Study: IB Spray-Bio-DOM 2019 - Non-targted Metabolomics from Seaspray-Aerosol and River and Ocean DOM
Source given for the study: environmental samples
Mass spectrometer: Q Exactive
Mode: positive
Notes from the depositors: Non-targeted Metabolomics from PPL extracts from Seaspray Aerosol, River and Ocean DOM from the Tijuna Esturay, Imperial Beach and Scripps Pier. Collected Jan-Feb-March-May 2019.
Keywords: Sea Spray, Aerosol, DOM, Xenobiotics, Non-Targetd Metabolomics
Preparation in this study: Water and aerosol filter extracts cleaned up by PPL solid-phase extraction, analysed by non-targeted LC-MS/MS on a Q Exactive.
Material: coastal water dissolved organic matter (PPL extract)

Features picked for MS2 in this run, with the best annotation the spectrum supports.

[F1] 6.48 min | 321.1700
{119.0857, 252} C9H11+|{145.1014, 263} C11H13+|{157.1015, 240} C12H13+|{171.1171, 249} C13H15+|{173.0964, 242} C12H13O+|{229.1224, 242} C15H17O2+|{243.1382, 314} C16H19O2+|{257.1540, 447} C17H21O2+|{261.1493, 311} C16H21O3+|{275.1645, 486} C17H23O3+|
{285.1491, 427} C18H21O3+|{303.1240, 245}|{303.1598, 771} C18H23O4+|{321.1705, 1000} precursor
Which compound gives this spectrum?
Ion C18H25O5+, likely [M+H]+ of C18H24O5; structure open. Confidence 0.90.

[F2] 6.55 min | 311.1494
{159.1171, 172} C12H15+|{173.0964, 193} C12H13O+|{187.1120, 300} C13H15O+|{191.1069, 298} C12H15O2+|{205.1227, 504} C13H17O2+|{215.1071, 288} C14H15O2+|{219.1016, 161} C13H15O3+|{233.1176, 899} C14H17O3+|{247.1331, 245} C15H19O3+|{251.1279, 224} C14H19O4+|
{261.1127, 184} C15H17O4+|{265.1437, 1000} C15H21O4+|{293.1394, 207} C16H21O5+|{311.1502, 414} precursor
Best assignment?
Ion C16H23O6+, likely [M+H]+ of C16H22O6; structure open. Confidence 0.94.

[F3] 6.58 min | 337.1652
{119.0857, 390} C9H11+|{145.1015, 386} C11H13+|{159.1173, 398} C12H15+|{171.1170, 426} C13H15+|{213.1277, 379} C15H17O+|{231.1380, 484} C15H19O2+|{245.1542, 399} C16H21O2+|{255.1387, 409} C17H19O2+|{259.1332, 515} C16H19O3+|{273.1490, 790} C17H21O3+|
{291.1596, 571} C17H23O4+|{301.1439, 598} C18H21O4+|{319.1550, 1000} C18H23O5+|{337.1653, 951} precursor
Identity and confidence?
Ion C18H25O6+, likely [M+H]+ of C18H24O6; structure open. Confidence 0.96.

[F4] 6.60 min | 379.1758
{107.0856, 431} C8H11+|{119.0856, 414} C9H11+|{171.1169, 436} C13H15+|{241.1226, 437} C16H17O2+|{255.1387, 537} C17H19O2+|{269.1540, 430} C18H21O2+|{273.1492, 414} C17H21O3+|{301.1443, 631} C18H21O4+|{315.1596, 819} C19H23O4+|{319.1548, 425} C18H23O5+|
{333.1704, 561} C19H25O5+|{343.1542, 632} C20H23O5+|{361.1655, 833} C20H25O6+|{379.1762, 1000} precursor
What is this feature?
Ion C20H27O7+, likely [M+H]+ of C20H26O7; structure open. Confidence 0.91.

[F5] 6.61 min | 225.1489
{95.0857, 47} C7H11+|{99.0442, 48} C5H7O2+|{105.0701, 49} C8H9+|{107.0857, 62} C8H11+|{119.0857, 56} C9H11+|{121.1014, 1000} C9H13+|{123.0807, 51} C8H11O+|{123.1169, 61} C9H15+|{149.0964, 88} C10H13O+|{161.1327, 129} C12H17+|
{165.0913, 69} C10H13O2+|{179.1433, 88} C12H19O+|{207.1383, 384} C13H19O2+|{225.1485, 216} precursor
Which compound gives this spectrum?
Ion C13H21O3+, likely [M+H]+ of C13H20O3; structure open. Confidence 0.94.

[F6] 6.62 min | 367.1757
{107.0857, 549} C8H11+|{119.0858, 589} C9H11+|{133.1014, 549} C10H13+|{161.0963, 586} C11H13O+|{229.1228, 549} C15H17O2+|{243.1385, 751} C16H19O2+|{271.1336, 704} C17H19O3+|{285.1489, 653} C18H21O3+|{289.1440, 732} C17H21O4+|{303.1598, 969} C18H23O4+|
{321.1708, 572} C18H25O5+|{331.1542, 806} C19H23O5+|{349.1653, 1000} C19H25O6+|{367.1771, 848} precursor
What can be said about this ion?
Ion C19H27O7+, likely [M+H]+ of C19H26O7; structure open. Confidence 0.94.

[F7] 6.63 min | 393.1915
{107.0856, 409} C8H11+|{119.0856, 384} C9H11+|{149.0237, 447} C8H5O3+|{150.0271, 375}|{269.1541, 382} C18H21O2+|{297.1494, 360} C19H21O3+|{311.1646, 352} C20H23O3+|{315.1597, 432} C19H23O4+|{329.1754, 521} C20H25O4+|{347.1874, 366}|
{357.1704, 558} C21H25O5+|{375.1431, 386}|{375.1819, 711} C21H27O6+|{393.1930, 1000} precursor
What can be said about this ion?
Ion C21H29O7+, likely [M+H]+ of C21H28O7; structure open. Confidence 0.87.

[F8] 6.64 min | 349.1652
{107.0857, 293} C8H11+|{157.1015, 341} C12H13+|{225.1282, 295} C16H17O+|{229.1225, 290} C15H17O2+|{243.1386, 376} C16H19O2+|{257.1541, 425} C17H21O2+|{271.1335, 362} C17H19O3+|{285.1493, 647} C18H21O3+|{303.1598, 582} C18H23O4+|{313.1441, 394} C19H21O4+|
{313.1805, 321}|{331.1546, 919} C19H23O5+|{331.1916, 385}|{349.1648, 1000} precursor
Best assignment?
The ion is C19H25O6+. Confidence 1.00.

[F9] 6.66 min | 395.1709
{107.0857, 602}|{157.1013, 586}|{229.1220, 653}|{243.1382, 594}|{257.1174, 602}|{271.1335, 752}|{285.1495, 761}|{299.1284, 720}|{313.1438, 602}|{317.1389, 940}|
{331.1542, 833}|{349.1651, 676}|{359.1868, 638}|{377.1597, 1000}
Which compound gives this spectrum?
No annotation.

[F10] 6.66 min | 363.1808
{107.0858, 277} C8H11+|{119.0858, 263} C9H11+|{157.1017, 278} C12H13+|{257.1538, 344} C17H21O2+|{271.1696, 328} C18H23O2+|{281.1540, 325} C19H21O2+|{285.1489, 317} C18H21O3+|{299.1648, 587} C19H23O3+|{303.1599, 289} C18H23O4+|{317.1757, 387} C19H25O4+|
{327.1594, 393} C20H23O4+|{345.1339, 275}|{345.1707, 735} C20H25O5+|{363.1815, 1000} precursor
What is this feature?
The ion is C20H27O6+. Confidence 1.00.

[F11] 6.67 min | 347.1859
{107.0857, 250} C8H11+|{145.1014, 267} C11H13+|{157.1015, 279} C12H13+|{159.0809, 272} C11H11O+|{171.1167, 262} C13H15+|{241.1226, 267} C16H17O2+|{255.1387, 316} C17H19O2+|{283.1697, 424} C19H23O2+|{301.1443, 364} C18H21O4+|{301.1803, 393} C19H25O3+|
{311.1650, 303} C20H23O3+|{329.1393, 365}|{329.1758, 678} C20H25O4+|{347.1872, 1000} precursor
Identity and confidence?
The ion is C20H27O5+. Confidence 1.00.

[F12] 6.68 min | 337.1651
{107.0858, 444} C8H11+|{133.1013, 389} C10H13+|{145.1015, 386} C11H13+|{159.1171, 436} C12H15+|{185.1329, 414} C14H17+|{231.1380, 526} C15H19O2+|{245.1542, 497} C16H21O2+|{255.1388, 407} C17H19O2+|{259.1331, 574} C16H19O3+|{273.1490, 665} C17H21O3+|
{291.1599, 543} C17H23O4+|{301.1440, 612} C18H21O4+|{319.1548, 1000} C18H23O5+|{337.1647, 987} precursor
Best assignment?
Ion C18H25O6+, likely [M+H]+ of C18H24O6; structure open. Confidence 0.93.

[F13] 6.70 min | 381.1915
{121.1014, 545} C9H13+|{145.1015, 452} C11H13+|{157.1014, 458} C12H13+|{165.0914, 565} C10H13O2+|{171.1170, 568} C13H15+|{257.1539, 490} C17H21O2+|{285.1490, 473} C18H21O3+|{299.1651, 545} C19H23O3+|{303.1597, 761} C18H23O4+|{317.1757, 803} C19H25O4+|
{335.1867, 471} C19H27O5+|{345.1705, 723} C20H25O5+|{363.1814, 1000} C20H27O6+|{381.1915, 698} precursor
Annotation?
Ion C20H29O7+, likely [M+H]+ of C20H28O7; structure open. Confidence 0.94.

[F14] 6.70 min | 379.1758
{157.1013, 342} C12H13+|{171.1171, 350} C13H15+|{241.1230, 377} C16H17O2+|{255.1383, 473} C17H19O2+|{269.1541, 433} C18H21O2+|{273.1490, 354} C17H21O3+|{297.1491, 383} C19H21O3+|{301.1440, 564} C18H21O4+|{315.1598, 558} C19H23O4+|{319.1552, 335} C18H23O5+|
{333.1703, 413} C19H25O5+|{343.1543, 527} C20H23O5+|{361.1657, 690} C20H25O6+|{379.1757, 1000} precursor
What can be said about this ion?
Ion C20H27O7+, likely [M+H]+ of C20H26O7; structure open. Confidence 0.92.

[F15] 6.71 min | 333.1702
{109.0651, 234} C7H9O+|{119.0858, 237} C9H11+|{157.1014, 259} C12H13+|{171.1172, 272} C13H15+|{199.1121, 247} C14H15O+|{227.1434, 263} C16H19O+|{259.1337, 229} C16H19O3+|{269.1544, 390} C18H21O2+|{273.1493, 267} C17H21O3+|{287.1649, 413} C18H23O3+|
{297.1494, 252} C19H21O3+|{315.1598, 620} C19H23O4+|{315.1966, 279}|{333.1705, 1000} precursor
Annotation?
The ion is C19H25O5+. Confidence 1.00.

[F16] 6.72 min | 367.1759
{119.0857, 756} C9H11+|{133.1016, 580} C10H13+|{173.0961, 608} C12H13O+|{187.1120, 618} C13H15O+|{201.1279, 577} C14H17O+|{229.1227, 692} C15H17O2+|{243.1387, 727} C16H19O2+|{271.1334, 599} C17H19O3+|{285.1491, 652} C18H21O3+|{289.1443, 843} C17H21O4+|
{303.1596, 978} C18H23O4+|{331.1544, 738} C19H23O5+|{349.1653, 1000} C19H25O6+|{367.1755, 876} precursor
What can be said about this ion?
Ion C19H27O7+, likely [M+H]+ of C19H26O7; structure open. Confidence 0.95.

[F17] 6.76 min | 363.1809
{119.0856, 241} C9H11+|{161.0963, 227} C11H13O+|{171.1173, 252} C13H15+|{243.1376, 242} C16H19O2+|{257.1541, 260} C17H21O2+|{271.1699, 254} C18H23O2+|{281.1547, 230} C19H21O2+|{285.1492, 458} C18H21O3+|{299.1650, 512} C19H23O3+|{303.1600, 406} C18H23O4+|
{317.1753, 379} C19H25O4+|{327.1598, 436} C20H23O4+|{345.1705, 1000} C20H25O5+|{363.1814, 977} precursor
What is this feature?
The ion is C20H27O6+. Confidence 1.00.

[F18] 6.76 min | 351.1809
{107.0857, 487} C8H11+|{119.0857, 422} C9H11+|{159.1171, 482} C12H15+|{203.1071, 420} C13H15O2+|{227.1433, 436} C16H19O+|{245.1174, 420} C15H17O3+|{245.1542, 426} C16H21O2+|{269.1541, 480} C18H21O2+|{273.1492, 513} C17H21O3+|{287.1647, 833} C18H23O3+|
{305.1750, 571} C18H25O4+|{315.1598, 717} C19H23O4+|{333.1703, 1000} C19H25O5+|{351.1817, 951} precursor
Identity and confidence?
Ion C19H27O6+, likely [M+H]+ of C19H26O6; structure open. Confidence 0.92.

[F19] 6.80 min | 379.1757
{119.0857, 361} C9H11+|{173.0963, 368} C12H13O+|{213.1281, 382} C15H17O+|{255.1393, 430} C17H19O2+|{273.1488, 386} C17H21O3+|{283.1339, 432} C18H19O3+|{287.1652, 383} C18H23O3+|{297.1490, 369} C19H21O3+|{301.1441, 533} C18H21O4+|{315.1597, 588} C19H23O4+|
{333.1700, 523} C19H25O5+|{343.1546, 558} C20H23O5+|{361.1657, 790} C20H25O6+|{379.1761, 1000} precursor
What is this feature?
Ion C20H27O7+, likely [M+H]+ of C20H26O7; structure open. Confidence 0.93.

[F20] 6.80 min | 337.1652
{107.0857, 342} C8H11+|{145.0862, 1000} C7H13O3+|{145.1014, 308} C11H13+|{171.1171, 307} C13H15+|{213.1278, 367} C15H17O+|{217.1228, 368} C14H17O2+|{231.1383, 342} C15H19O2+|{245.1541, 646} C16H21O2+|{259.1332, 407} C16H19O3+|{273.1490, 697} C17H21O3+|
{291.1596, 468} C17H23O4+|{301.1440, 450} C18H21O4+|{319.1551, 778} C18H23O5+|{337.1646, 710} precursor
Which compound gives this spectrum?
Ion C18H25O6+, likely [M+H]+ of C18H24O6; structure open. Confidence 0.96.

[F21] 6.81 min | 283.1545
{107.0857, 654} C8H11+|{113.0599, 544} C6H9O2+|{161.0963, 436} C11H13O+|{163.1120, 445} C11H15O+|{181.0864, 1000} C10H13O3+|{181.1223, 422} C11H17O2+|{189.0911, 422} C12H13O2+|{205.0864, 459} C12H13O3+|{205.1228, 710} C13H17O2+|{219.1382, 437} C14H19O2+|
{221.1174, 467} C13H17O3+|{223.1326, 914} C13H19O3+|{247.1330, 561} C15H19O3+|{265.1441, 879} C15H21O4+
Annotation?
The ion is C15H23O5+. Confidence 1.00.

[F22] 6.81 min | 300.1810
{107.0857, 116} C8H11+|{113.0599, 87} C6H9O2+|{123.0806, 79} C8H11O+|{125.0963, 366} C8H13O+|{143.1069, 174} C8H15O2+|{181.0864, 207} C10H13O3+|{181.1223, 99} C11H17O2+|{205.1227, 105} C13H17O2+|{207.1018, 82} C12H15O3+|{223.1333, 355} C13H19O3+|
{225.1126, 186} C12H17O4+|{247.1340, 88} C15H19O3+|{265.1441, 542} C15H21O4+|{283.1545, 1000} C15H23O5+
Identity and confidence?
Ion C15H26NO5+, likely [M+NH4]+ of C15H22O5; structure open. Confidence 0.97.

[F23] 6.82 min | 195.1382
{85.0650, 98} C5H9O+|{93.0701, 172} C7H9+|{107.0857, 212} C8H11+|{109.1014, 116} C8H13+|{111.0806, 146} C7H11O+|{119.0857, 184} C9H11+|{121.1014, 821} C9H13+|{135.0806, 132} C9H11O+|{135.1170, 180} C10H15+|{137.0963, 1000} C9H13O+|
{149.1327, 315} C11H17+|{159.1171, 91} C12H15+|{177.1277, 483} C12H17O+|{195.1381, 445} precursor
What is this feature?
The ion is C12H19O2+. Confidence 1.00.

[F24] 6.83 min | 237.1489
{119.0858, 138} C9H11+|{123.0806, 213} C8H11O+|{135.0807, 98} C9H11O+|{135.1170, 170} C10H15+|{137.0963, 369} C9H13O+|{149.0964, 108} C10H13O+|{159.1171, 416} C12H15+|{161.0964, 124} C11H13O+|{177.0914, 133} C11H13O2+|{177.1276, 249} C12H17O+|
{179.1069, 1000} C11H15O2+|{191.1068, 134} C12H15O2+|{219.1382, 111} C14H19O2+|{237.1482, 303} precursor
Annotation?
Ion C14H21O3+, likely [M+H]+ of C14H20O3; structure open. Confidence 0.86.
Structure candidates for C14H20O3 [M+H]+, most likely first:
CC(=O)C=C(C)C12OOC(C=C1C)CC2(C)C 0.39
CC(=O)C=C(C)C12OC1(C)C1OC1CC2(C)C 0.07
CC(=O)C=CC12OC1(C)C1(CCC2(C)C)CO1 0.05
other 0.49

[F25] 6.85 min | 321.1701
{119.0857, 248} C9H11+|{123.0806, 309} C8H11O+|{145.1015, 280} C11H13+|{159.1171, 253} C12H15+|{173.0963, 247} C12H13O+|{201.1275, 256} C14H17O+|{215.1434, 288} C15H19O+|{243.1386, 343} C16H19O2+|{257.1541, 353} C17H21O2+|{261.1492, 332} C16H21O3+|
{275.1648, 327} C17H23O3+|{285.1490, 429} C18H21O3+|{303.1599, 732} C18H23O4+|{321.1704, 1000} precursor
What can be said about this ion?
The ion is C18H25O5+. Confidence 1.00.

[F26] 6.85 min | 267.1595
{119.0857, 128} C9H11+|{123.0806, 98} C8H11O+|{133.1014, 91} C10H13+|{151.0756, 1000} C9H11O2+|{165.0912, 91} C10H13O2+|{189.1277, 381} C13H17O+|{193.0863, 560} C11H13O3+|{207.1020, 115} C12H15O3+|{207.1380, 115} C13H19O2+|{211.0968, 357} C11H15O4+|
{231.1383, 116} C15H19O2+|{235.1330, 103} C14H19O3+|{249.1489, 610} C15H21O3+|{267.1594, 941} precursor
Identity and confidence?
Ion C15H23O4+, likely [M+H]+ of C15H22O4; structure open. Confidence 0.80.

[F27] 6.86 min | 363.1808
{119.0858, 295} C9H11+|{133.1016, 261} C10H13+|{157.1014, 286} C12H13+|{171.1170, 262} C13H15+|{243.1387, 283} C16H19O2+|{257.1538, 385} C17H21O2+|{271.1698, 299} C18H23O2+|{285.1491, 374} C18H21O3+|{299.1649, 602} C19H23O3+|{303.1595, 266} C18H23O4+|
{317.1753, 491} C19H25O4+|{327.1599, 479} C20H23O4+|{345.1704, 881} C20H25O5+|{363.1812, 1000} precursor
What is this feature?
The ion is C20H27O6+. Confidence 1.00.

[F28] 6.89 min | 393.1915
{79.0545, 929} C6H7+|{91.0544, 876} C7H7+|{93.0701, 793} C7H9+|{105.0700, 625} C8H9+|{107.0857, 553} C8H11+|{119.0858, 760} C9H11+|{131.0857, 1000} C10H11+|{145.1012, 583} C11H13+|{149.0237, 698} C8H5O3+|{269.1540, 580} C18H21O2+|
{315.1595, 587} C19H23O4+|{329.1753, 777} C20H25O4+|{357.1703, 616} C21H25O5+|{375.1821, 837} C21H27O6+
What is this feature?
Ion C21H29O7+, likely [M+H]+ of C21H28O7; structure open. Confidence 0.86.

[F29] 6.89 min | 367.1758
{107.0858, 580} C8H11+|{109.0652, 517} C7H9O+|{119.0857, 616} C9H11+|{145.1013, 514} C11H13+|{187.1120, 510} C13H15O+|{229.1227, 721} C15H17O2+|{243.1387, 729} C16H19O2+|{271.1337, 530} C17H19O3+|{285.1490, 671} C18H21O3+|{289.1441, 702} C17H21O4+|
{303.1598, 923} C18H23O4+|{321.1706, 558} C18H25O5+|{331.1545, 717} C19H23O5+|{349.1654, 1000} C19H25O6+
Identity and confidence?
Ion C19H27O7+, likely [M+H]+ of C19H26O7; structure open. Confidence 0.94.

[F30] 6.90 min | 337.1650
{119.0858, 361} C9H11+|{145.1016, 352} C11H13+|{157.1014, 397} C12H13+|{159.1172, 398} C12H15+|{213.1275, 369} C15H17O+|{231.1384, 517} C15H19O2+|{245.1541, 457} C16H21O2+|{259.1333, 506} C16H19O3+|{273.1493, 781} C17H21O3+|{277.1443, 412} C16H21O4+|
{291.1599, 537} C17H23O4+|{301.1443, 547} C18H21O4+|{319.1550, 902} C18H23O5+|{337.1648, 1000} precursor
What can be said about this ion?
Ion C18H25O6+, likely [M+H]+ of C18H24O6; structure open. Confidence 0.93.

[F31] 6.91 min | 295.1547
{97.0286, 319} C5H5O2+|{111.0442, 328} C6H7O2+|{119.0858, 320} C9H11+|{121.1014, 740} C9H13+|{173.0965, 367} C12H13O+|{175.1120, 359} C12H15O+|{189.1277, 427} C13H17O+|{191.1069, 455} C12H15O2+|{217.1228, 429} C14H17O2+|{231.1385, 1000} C15H19O2+|
{249.1488, 388} C15H21O3+|{259.1333, 644} C16H19O3+|{277.1442, 845} C16H21O4+|{295.1548, 657} precursor
Identity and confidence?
Ion C16H23O5+, likely [M+H]+ of C16H22O5; structure open. Confidence 0.95.

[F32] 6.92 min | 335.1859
{119.0857, 291} C9H11+|{145.1015, 294} C11H13+|{157.1015, 341} C12H13+|{159.1171, 310} C12H15+|{229.1229, 357} C15H17O2+|{243.1384, 443} C16H19O2+|{271.1337, 453} C17H19O3+|{271.1697, 521} C18H23O2+|{289.1442, 407} C17H21O4+|{289.1804, 454} C18H25O3+|
{299.1649, 463} C19H23O3+|{317.1390, 514}|{317.1756, 896} C19H25O4+|{335.1861, 1000} precursor
Which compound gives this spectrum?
The ion is C19H27O5+. Confidence 1.00.

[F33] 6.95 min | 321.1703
{107.0857, 206} C8H11+|{145.1014, 216} C11H13+|{157.1017, 200} C12H13+|{173.0964, 196} C12H13O+|{173.1329, 204} C13H17+|{201.1279, 201} C14H17O+|{215.1434, 238} C15H19O+|{243.1388, 270} C16H19O2+|{257.1542, 442} C17H21O2+|{261.1494, 288} C16H21O3+|
{275.1648, 386} C17H23O3+|{285.1491, 344} C18H21O3+|{303.1596, 674} C18H23O4+|{321.1696, 1000} precursor
Best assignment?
The ion is C18H25O5+. Confidence 1.00.
